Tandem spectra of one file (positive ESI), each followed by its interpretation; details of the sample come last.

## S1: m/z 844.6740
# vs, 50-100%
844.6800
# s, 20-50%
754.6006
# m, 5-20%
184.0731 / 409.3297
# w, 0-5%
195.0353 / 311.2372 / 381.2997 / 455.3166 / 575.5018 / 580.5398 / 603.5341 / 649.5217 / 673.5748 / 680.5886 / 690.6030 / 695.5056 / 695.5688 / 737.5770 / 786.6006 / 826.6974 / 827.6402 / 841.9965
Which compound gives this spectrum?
PC 40:1, C48H94NO8P, [M+H]+; phosphatidylcholine by its class-specific fragments. Retention 8.4 min.
Peaks: 184.0731 C5H15NO4P+; 381.2997 C23H41O4+; 409.3297 C25H45O4+; 455.3166 C29H43O4+; 575.5018 C37H67O4+; 603.5341 C39H71O4+; 690.6030 C43H80NO5+; 754.6006 C48H83O4P+•; 786.6006 C44H85NO8P+; 844.6800 C48H95NO8P+ (precursor)

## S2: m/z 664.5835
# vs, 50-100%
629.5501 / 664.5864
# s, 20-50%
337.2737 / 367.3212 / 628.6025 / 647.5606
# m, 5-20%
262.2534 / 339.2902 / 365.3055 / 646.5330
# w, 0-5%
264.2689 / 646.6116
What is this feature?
Lipid: DG 18:2_20:1 (C41H74O5, [M+NH4]+). Double-bond positions are not determined. Retention 8.1 min.
Peaks: 262.2534 C18H32N+; 264.2689 C18H34N+; 337.2737 C21H37O3+; 339.2902 C21H39O3+; 365.3055 C23H41O3+; 367.3212 C23H43O3+; 629.5501 C41H73O4+; 647.5606 C41H75O5+; 664.5864 C41H78NO5+ (precursor)

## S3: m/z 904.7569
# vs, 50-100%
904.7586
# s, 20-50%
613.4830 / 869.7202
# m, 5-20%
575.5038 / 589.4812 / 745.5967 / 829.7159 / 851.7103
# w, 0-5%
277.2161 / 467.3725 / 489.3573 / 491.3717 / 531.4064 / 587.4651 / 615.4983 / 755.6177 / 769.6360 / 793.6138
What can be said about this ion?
Ion formula C55H102NO8+; adduct and structure open. Retention 8.5 min.
Peaks: 277.2161 C18H29O2+; 489.3573 C30H49O5+; 491.3717 C30H51O5+; 575.5038 C37H67O4+; 587.4651 C37H63O5+; 589.4812 C37H65O5+; 615.4983 C39H67O5+; 745.5967 C46H81O7+; 829.7159 C52H95NO6+•; 851.7103 C55H95O6+; 869.7202 C55H97O7+; 904.7586 C55H102NO8+ (precursor)

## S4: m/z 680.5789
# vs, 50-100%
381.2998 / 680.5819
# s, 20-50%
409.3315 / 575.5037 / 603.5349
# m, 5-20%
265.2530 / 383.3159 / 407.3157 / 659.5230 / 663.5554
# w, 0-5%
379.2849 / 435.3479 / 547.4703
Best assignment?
[M+NH4]+ of TG 38:2, C41H74O6 (rule-based lipid annotation). Only the total of carbons and double bonds is known. Retention 8.4 min.
Peaks: 265.2530 C18H33O+; 381.2998 C23H41O4+; 383.3159 C23H43O4+; 407.3157 C25H43O4+; 409.3315 C25H45O4+; 547.4703 C35H63O4+; 575.5037 C37H67O4+; 603.5349 C39H71O4+; 663.5554 C41H75O6+; 680.5819 C41H78NO6+ (precursor)

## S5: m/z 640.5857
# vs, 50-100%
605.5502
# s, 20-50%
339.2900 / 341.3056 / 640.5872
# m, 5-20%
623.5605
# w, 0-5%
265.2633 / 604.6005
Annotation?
[M+NH4]+ of DG 18:0_18:1, C39H74O5 (rule-based lipid annotation). Retention 8.4 min.
Peaks: 339.2900 C21H39O3+; 341.3056 C21H41O3+; 605.5502 C39H73O4+; 623.5605 C39H75O5+; 640.5872 C39H78NO5+ (precursor)

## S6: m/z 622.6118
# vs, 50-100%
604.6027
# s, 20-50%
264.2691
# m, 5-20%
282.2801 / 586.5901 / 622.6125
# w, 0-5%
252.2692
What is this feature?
Head-group and chain ions give ceramide: Cer 18:1;O2/22:0, C40H79NO3, [M+H]+. Double-bond positions are not determined. Retention 8.4 min.
Peaks: 252.2692 C17H34N+; 264.2691 C18H34N+; 282.2801 C18H36NO+; 586.5901 C40H76NO+; 604.6027 C40H78NO2+; 622.6125 C40H80NO3+ (precursor)

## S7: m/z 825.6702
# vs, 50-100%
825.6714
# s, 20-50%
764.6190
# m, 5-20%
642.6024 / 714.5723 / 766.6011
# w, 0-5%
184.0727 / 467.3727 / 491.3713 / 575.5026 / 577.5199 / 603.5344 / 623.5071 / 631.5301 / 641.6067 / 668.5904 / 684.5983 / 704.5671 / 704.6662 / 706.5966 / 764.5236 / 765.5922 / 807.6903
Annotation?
Not annotated. Retention 8.1 min.

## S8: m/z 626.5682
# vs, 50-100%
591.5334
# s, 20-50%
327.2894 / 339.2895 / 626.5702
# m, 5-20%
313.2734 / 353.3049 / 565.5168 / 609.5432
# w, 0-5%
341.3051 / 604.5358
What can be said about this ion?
DG 17:0_18:1, C38H72O5, [M+NH4]+; diacylglycerol by its class-specific fragments. Retention 8.2 min.
Peaks: 313.2734 C19H37O3+; 327.2894 C20H39O3+; 339.2895 C21H39O3+; 353.3049 C22H41O3+; 565.5168 C36H69O4+; 591.5334 C38H71O4+; 609.5432 C38H73O5+; 626.5702 C38H76NO5+ (precursor)

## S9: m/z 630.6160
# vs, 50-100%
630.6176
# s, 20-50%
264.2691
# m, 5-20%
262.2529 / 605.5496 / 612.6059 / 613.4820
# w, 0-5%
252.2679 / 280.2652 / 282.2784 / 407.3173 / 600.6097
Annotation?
Ion formula C42H80NO2+; adduct and structure open. Retention 8.5 min.
Peaks: 252.2679 C17H34N+; 262.2529 C18H32N+; 264.2691 C18H34N+; 282.2784 C18H36NO+; 600.6097 C41H78NO+; 612.6059 C42H78NO+; 630.6176 C42H80NO2+ (precursor)

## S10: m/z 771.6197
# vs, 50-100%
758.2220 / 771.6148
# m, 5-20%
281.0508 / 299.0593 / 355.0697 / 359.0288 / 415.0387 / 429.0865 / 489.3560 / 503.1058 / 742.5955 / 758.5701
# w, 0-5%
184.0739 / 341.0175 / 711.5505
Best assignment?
Unknown. Retention 8.5 min.

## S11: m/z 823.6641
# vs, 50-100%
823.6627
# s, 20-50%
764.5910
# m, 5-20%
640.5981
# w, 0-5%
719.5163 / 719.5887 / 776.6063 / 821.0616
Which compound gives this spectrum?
Lipid SM 41:1;O2 (C46H93N2O6P, [M+Na]+); chains and positions are not fixed. Retention 8.0 min.
Peaks: 764.5910 C43H84NNaO6P+; 823.6627 C46H93N2NaO6P+ (precursor)

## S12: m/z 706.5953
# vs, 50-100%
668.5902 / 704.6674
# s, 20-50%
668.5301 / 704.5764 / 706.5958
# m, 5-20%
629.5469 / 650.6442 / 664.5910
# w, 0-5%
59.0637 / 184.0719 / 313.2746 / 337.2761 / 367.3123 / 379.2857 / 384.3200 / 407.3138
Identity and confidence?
No confident match or formula. Retention 8.1 min.

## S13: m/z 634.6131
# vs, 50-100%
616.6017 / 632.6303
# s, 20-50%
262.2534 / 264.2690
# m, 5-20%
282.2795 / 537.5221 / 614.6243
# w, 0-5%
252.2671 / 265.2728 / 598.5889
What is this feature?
Cer 41:2;O2, C41H79NO3, [M+H]+; ceramide by its class-specific fragments. Retention 8.3 min.
Peaks: 262.2534 C18H32N+; 264.2690 C18H34N+; 282.2795 C18H36NO+; 537.5221 C35H69O3+; 616.6017 C41H78NO2+

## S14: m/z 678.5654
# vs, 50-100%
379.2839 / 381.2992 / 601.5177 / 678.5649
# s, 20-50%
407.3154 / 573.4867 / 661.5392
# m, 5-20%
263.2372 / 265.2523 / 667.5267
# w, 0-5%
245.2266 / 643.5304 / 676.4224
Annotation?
Best ion formula, uncertain: C41H76NO6+. Retention 8.1 min.
Peaks: 263.2372 C18H31O+; 265.2523 C18H33O+; 379.2839 C23H39O4+; 381.2992 C23H41O4+; 407.3154 C25H43O4+; 573.4867 C37H65O4+; 601.5177 C39H69O4+; 643.5304 C41H71O5+; 661.5392 C41H73O6+; 678.5649 C41H76NO6+ (precursor)

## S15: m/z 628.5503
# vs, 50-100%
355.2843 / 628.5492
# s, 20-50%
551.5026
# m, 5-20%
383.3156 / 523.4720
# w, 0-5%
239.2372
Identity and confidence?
Ion formula C37H74NO6+; adduct and structure open. Retention 8.3 min.
Peaks: 239.2372 C16H31O+; 355.2843 C21H39O4+; 383.3156 C23H43O4+; 523.4720 C33H63O4+; 551.5026 C35H67O4+; 628.5492 C37H74NO6+ (precursor)

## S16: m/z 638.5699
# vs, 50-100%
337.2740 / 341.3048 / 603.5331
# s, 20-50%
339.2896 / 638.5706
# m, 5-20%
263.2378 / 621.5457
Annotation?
[M+NH4]+ of DG 36:2, C39H72O5 (rule-based lipid annotation). Retention 8.1 min.
Peaks: 263.2378 C18H31O+; 337.2740 C21H37O3+; 339.2896 C21H39O3+; 341.3048 C21H41O3+; 603.5331 C39H71O4+; 621.5457 C39H73O5+; 638.5706 C39H76NO5+ (precursor)

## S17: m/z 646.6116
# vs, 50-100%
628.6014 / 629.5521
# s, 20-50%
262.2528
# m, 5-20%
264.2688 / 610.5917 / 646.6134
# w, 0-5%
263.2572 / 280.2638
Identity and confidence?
Likely formula C42H79NO3 ([M+H]+, ion C42H80NO3+). Likely class: Sphingolipids. Retention 8.1 min.
Peaks: 262.2528 C18H32N+; 264.2688 C18H34N+; 610.5917 C42H76NO+; 628.6014 C42H78NO2+; 646.6134 C42H80NO3+ (precursor)

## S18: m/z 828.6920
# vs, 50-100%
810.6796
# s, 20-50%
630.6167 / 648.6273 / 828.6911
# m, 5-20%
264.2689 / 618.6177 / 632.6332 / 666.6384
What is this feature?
Ion formula C48H94NO9+; adduct and structure open. Likely class: Sphingolipids. Retention 8.2 min.
Peaks: 264.2689 C18H34N+; 618.6177 C41H80NO2+; 630.6167 C42H80NO2+; 632.6332 C42H82NO2+; 648.6273 C42H82NO3+; 666.6384 C42H84NO4+; 810.6796 C48H92NO8+; 828.6911 C48H94NO9+ (precursor)

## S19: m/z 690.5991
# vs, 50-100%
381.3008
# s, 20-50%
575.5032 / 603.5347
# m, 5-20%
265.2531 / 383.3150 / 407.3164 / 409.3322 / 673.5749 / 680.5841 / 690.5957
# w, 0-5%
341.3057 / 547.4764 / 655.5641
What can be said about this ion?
Ion formula C41H81NNaO5+; adduct and structure open. This ion alone may not settle the call. Retention 8.4 min.
Peaks: 265.2531 C18H33O+; 341.3057 C21H41O3+; 381.3008 C23H41O4+; 409.3322 C25H45O4+; 575.5032 C35H68NaO4+; 673.5749 C41H78NaO5+; 690.5957 C41H81NNaO5+ (precursor)

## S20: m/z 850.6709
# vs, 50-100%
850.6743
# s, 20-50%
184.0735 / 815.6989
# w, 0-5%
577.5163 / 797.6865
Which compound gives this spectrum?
Level 3: PC O-42:5 | C50H92NO7P | [M+H]+. Retention 8.2 min.
Peaks: 184.0735 C5H15NO4P+; 577.5163 C37H69O4+; 850.6743 C50H93NO7P+ (precursor)

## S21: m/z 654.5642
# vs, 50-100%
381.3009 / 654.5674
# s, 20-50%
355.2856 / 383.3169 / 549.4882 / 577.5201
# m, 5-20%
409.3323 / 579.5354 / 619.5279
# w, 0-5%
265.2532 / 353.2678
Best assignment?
Likely formula C39H72O6 ([M+NH4]+, ion C39H76NO6+). Likely class: Glycerolipids. Retention 8.4 min.
Peaks: 355.2856 C21H39O4+; 381.3009 C23H41O4+; 383.3169 C23H43O4+; 409.3323 C25H45O4+; 549.4882 C35H65O4+; 577.5201 C37H69O4+; 579.5354 C37H71O4+; 619.5279 C39H71O5+; 654.5674 C39H76NO6+ (precursor)

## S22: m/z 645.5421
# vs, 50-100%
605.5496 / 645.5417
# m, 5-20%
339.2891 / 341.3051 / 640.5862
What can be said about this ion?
Likely formula C39H74O5 ([M+Na]+, ion C39H74NaO5+). Likely class: Glycerolipids. Retention 8.4 min.
Peaks: 341.3051 C21H41O3+; 645.5417 C39H74NaO5+ (precursor)

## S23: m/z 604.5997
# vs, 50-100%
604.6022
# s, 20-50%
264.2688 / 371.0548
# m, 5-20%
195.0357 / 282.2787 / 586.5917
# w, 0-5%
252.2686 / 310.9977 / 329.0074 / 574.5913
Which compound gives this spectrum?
Ion formula C40H78NO2+; adduct and structure open. Retention 8.4 min.
Peaks: 252.2686 C17H34N+; 264.2688 C18H34N+; 282.2787 C18H36NO+; 586.5917 C40H76NO+; 604.6022 C40H78NO2+ (precursor)

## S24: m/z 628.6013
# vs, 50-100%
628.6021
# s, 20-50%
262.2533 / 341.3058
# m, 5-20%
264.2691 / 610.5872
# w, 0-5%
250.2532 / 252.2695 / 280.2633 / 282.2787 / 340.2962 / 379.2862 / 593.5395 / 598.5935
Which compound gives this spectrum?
Ion formula C42H78NO2+; adduct and structure open. Retention 8.1 min.
Peaks: 250.2532 C17H32N+; 252.2695 C17H34N+; 262.2533 C18H32N+; 264.2691 C18H34N+; 280.2633 C18H34NO+; 282.2787 C18H36NO+; 598.5935 C41H76NO+; 628.6021 C42H78NO2+ (precursor)

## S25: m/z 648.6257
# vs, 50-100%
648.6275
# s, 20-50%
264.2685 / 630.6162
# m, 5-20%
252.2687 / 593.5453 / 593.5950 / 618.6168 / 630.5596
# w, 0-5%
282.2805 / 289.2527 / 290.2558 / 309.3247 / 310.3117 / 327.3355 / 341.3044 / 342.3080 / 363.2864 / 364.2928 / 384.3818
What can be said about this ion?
Level 3: Cer 18:1;O2/24:1 | C42H81NO3 | [M+H]+. Retention 8.2 min.
Peaks: 252.2687 C17H34N+; 264.2685 C18H34N+; 282.2805 C18H36NO+; 289.2527 C20H33O+; 310.3117 C20H40NO+; 341.3044 C21H41O3+; 384.3818 C24H50NO2+; 618.6168 C41H80NO2+; 630.6162 C42H80NO2+; 648.6275 C42H82NO3+ (precursor)

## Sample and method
Source: Rattus norvegicus
Preparation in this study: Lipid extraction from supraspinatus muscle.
Health: rotator cuff tear
Material: supraspinatus muscle
Time: 60 days after surgery
Setting: right shoulder
Project: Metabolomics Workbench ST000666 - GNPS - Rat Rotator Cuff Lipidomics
